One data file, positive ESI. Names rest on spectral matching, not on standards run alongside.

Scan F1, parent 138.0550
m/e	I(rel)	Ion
95.0494	111	C6H7O+
105.0450	154
110.0604	212	C6H8NO+
120.0447	999	C7H6NO+
138.0552	44	C7H8NO2+ (precursor)
Annotation: Composition C7H8NO2+; not identified further. Confidence 1.00. Elutes at 4.7 min.

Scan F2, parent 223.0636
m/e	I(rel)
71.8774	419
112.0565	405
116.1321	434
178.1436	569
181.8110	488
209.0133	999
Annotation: Unknown. Elutes at 4.8 min.

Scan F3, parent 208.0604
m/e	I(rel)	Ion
106.0661	171	C7H8N+
116.0503	71	C8H6N+
134.0602	999	C8H8NO+
172.0395	204	C10H6NO2+
Annotation: Composition C10H10NO4+; not identified further. Confidence 0.91. Elutes at 5.7 min.

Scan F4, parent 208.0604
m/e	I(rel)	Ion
84.9604	145
106.0660	180	C7H8N+
134.0602	999	C8H8NO+
172.0406	185	C10H6NO2+
Annotation: Composition C10H10NO4+; not identified further. Confidence 0.92. Elutes at 6.1 min.
Possible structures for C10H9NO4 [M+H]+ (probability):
  Cc1ncc(C=CC(=O)O)c(C=O)c1O (0.12)
  something else (0.88)

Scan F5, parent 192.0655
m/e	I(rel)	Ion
53.9904	52
54.0235	47
84.9604	82
132.0455	363	C8H6NO+
137.9267	49
139.8836	45
146.0603	999	C9H8NO+
Annotation: Ion C10H10NO3+, likely [M+H]+ of C10H9NO3; structure open. Confidence 0.99. Elutes at 6.1 min.
Possible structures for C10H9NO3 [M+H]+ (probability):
  (2-oxo-2,3-dihydro-1H-indol-3-yl)acetic acid, O=C(O)CC1C(O)=Nc2ccccc21 (0.50)
  something else (0.50)

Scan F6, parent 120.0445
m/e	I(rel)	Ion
92.0498	999	C6H6N+
110.0610	312
120.0446	602	C7H6NO+ (precursor)
Annotation: Ion C7H6NO+, likely [M+H]+ of C7H5NO; structure open. Confidence 0.98. Elutes at 6.9 min.
Possible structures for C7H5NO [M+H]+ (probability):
  2-Hydroxybenzonitrile, N#Cc1ccccc1O (0.30)
  Benzisoxazole, c1ccc2oncc2c1 (0.08)
  Anthranil, c1ccc2nocc2c1 (0.07)
  something else (0.55)

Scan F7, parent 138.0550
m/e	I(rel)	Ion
81.0706	148
92.0264	50
92.0497	797	C6H6N+
94.0659	47	C6H8N+
95.0494	42	C6H7O+
95.0863	153
110.0603	48	C6H8NO+
120.0446	999	C7H6NO+
Annotation: Composition C7H8NO2+; not identified further. Confidence 1.00. Elutes at 7.0 min.

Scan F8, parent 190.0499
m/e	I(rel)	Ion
60.9356	41
84.9599	468
102.9710	48
116.0503	77	C8H6N+
144.0445	999	C9H6NO+
Annotation: Composition C10H8NO3+; not identified further. Possibly formed in the source. Confidence 0.97. Elutes at 7.0 min.

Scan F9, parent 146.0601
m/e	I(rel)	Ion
56.9881	46
62.0165	45
91.0550	212	C7H7+
128.0498	999	C9H6N+
146.0612	876	C9H8NO+ (precursor)
Annotation: Composition C9H8NO+; not identified further. Confidence 1.00. Elutes at 7.1 min.

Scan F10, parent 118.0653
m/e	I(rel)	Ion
84.9605	656
91.0550	999	C7H7+
102.9712	272
118.0653	958	C8H8N+ (precursor)
Annotation: Composition C8H8N+; not identified further. Confidence 1.00. Elutes at 7.8 min.

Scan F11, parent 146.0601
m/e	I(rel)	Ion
91.0545	351	C7H7+
117.0575	130	C8H7N+•
118.0655	999	C8H8N+
Annotation: Composition C9H8NO+; not identified further. Confidence 1.00. Elutes at 7.8 min.

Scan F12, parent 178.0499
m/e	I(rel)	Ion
84.9604	221
118.9681	76
132.0446	999	C8H6NO+
Annotation: Ion C9H8NO3+, likely [M+H]+ of C9H7NO3; structure open. Confidence 0.95. Elutes at 7.9 min.

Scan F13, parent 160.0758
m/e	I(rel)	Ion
73.9983	62
88.0888	63
90.1235	58
96.9380	62
113.9644	223
117.0575	788	C8H7N+•
144.0455	277	C9H6NO+
145.0524	999	C9H7NO+•
160.0767	202	C10H10NO+ (precursor)
Annotation: Ion C10H10NO+, likely [M+H]+ of C10H9NO; structure open. Confidence 0.99. Elutes at 8.0 min.
Possible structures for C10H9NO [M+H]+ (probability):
  6-methoxyquinoline, COc1ccc2ncccc2c1 (0.49)
  N-(2-methoxyphenyl)prop-2-yn-1-imine, C#CC=Nc1ccccc1OC (0.12)
  7-ethylindol-2-one, CCc1cccc2c1=NC(=O)C=2 (0.04)
  something else (0.35)

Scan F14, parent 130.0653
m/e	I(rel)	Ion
95.0493	112
103.0544	357	C8H7+
105.0449	39
128.0495	51
130.0653	999	C9H8N+ (precursor)
Annotation: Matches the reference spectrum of Quinoline. Formula C9H7N, ion [M+H]+, structure c1ccc2ncccc2c1. The isomer Isoquinoline (c1ccc2cnccc2c1) fits about as well. Belongs to Organoheterocyclic compounds > Quinolines and derivatives. Elutes at 8.0 min.

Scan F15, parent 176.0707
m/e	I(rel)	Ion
84.9599	214
116.9721	170
130.0653	999	C9H8N+
Annotation: Ion C10H10NO2+, likely [M+H]+ of C10H9NO2; structure open. Confidence 1.00. Elutes at 8.1 min.
Possible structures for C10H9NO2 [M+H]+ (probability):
  Indole-3-acetic acid, O=C(O)Cc1c[nH]c2ccccc12 (0.22)
  2-indolizin-2-ylacetic acid, O=C(O)Cc1cc2ccccn2c1 (0.03)
  something else (0.75)

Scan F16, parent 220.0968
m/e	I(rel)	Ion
84.9605	109
128.0503	48	C9H6N+
132.0450	42	C8H6NO+
146.0602	999	C9H8NO+
203.1436	71
Annotation: Composition C12H14NO3+; not identified further. Confidence 1.00. Elutes at 8.4 min.

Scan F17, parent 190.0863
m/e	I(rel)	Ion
84.9604	782
100.1348	46
102.9709	83
106.0654	361	C7H8N+
134.0602	999	C8H8NO+
162.0562	202	C9H8NO2+
181.0598	43
Annotation: Ion C11H12NO2+, likely [M+H]+ of C11H11NO2; structure open. Confidence 0.94. Elutes at 8.5 min.

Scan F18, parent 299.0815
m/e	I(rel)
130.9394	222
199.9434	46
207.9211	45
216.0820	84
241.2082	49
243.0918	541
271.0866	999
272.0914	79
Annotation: No confident match or formula. Elutes at 8.6 min.

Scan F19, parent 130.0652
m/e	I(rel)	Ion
55.0396	14
56.0359	14
95.0494	150
103.0544	308	C8H7+
105.0453	28
116.9728	74
128.0503	23
130.0652	999	C9H8N+ (precursor)
Annotation: Composition C9H8N+; not identified further. Confidence 1.00. Elutes at 9.1 min.

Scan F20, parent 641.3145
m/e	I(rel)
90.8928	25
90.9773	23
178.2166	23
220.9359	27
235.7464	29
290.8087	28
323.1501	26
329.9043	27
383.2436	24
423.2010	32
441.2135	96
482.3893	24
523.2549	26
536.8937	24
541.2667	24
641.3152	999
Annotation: Not annotated. Elutes at 9.5 min.

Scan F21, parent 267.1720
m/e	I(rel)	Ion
59.9705	58
98.9845	999	H4O4P+
112.8630	60
149.0137	72
215.0354	71
215.2255	67
Annotation: Ion C12H28O4P+, likely [M+H]+ of C12H27O4P; structure open. Class: Organic phosphoric acids and derivatives. Confidence 0.91. Elutes at 10.3 min.
Possible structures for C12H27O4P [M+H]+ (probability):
  Tributyl phosphate, CCCCOP(=O)(OCCCC)OCCCC (0.34)
  Triisobutyl phosphate, CC(C)COP(=O)(OCC(C)C)OCC(C)C (0.05)
  something else (0.61)

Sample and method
MS platform: Thermo Fusion
This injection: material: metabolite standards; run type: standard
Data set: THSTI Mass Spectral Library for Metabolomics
Tags: metabolomics, standards
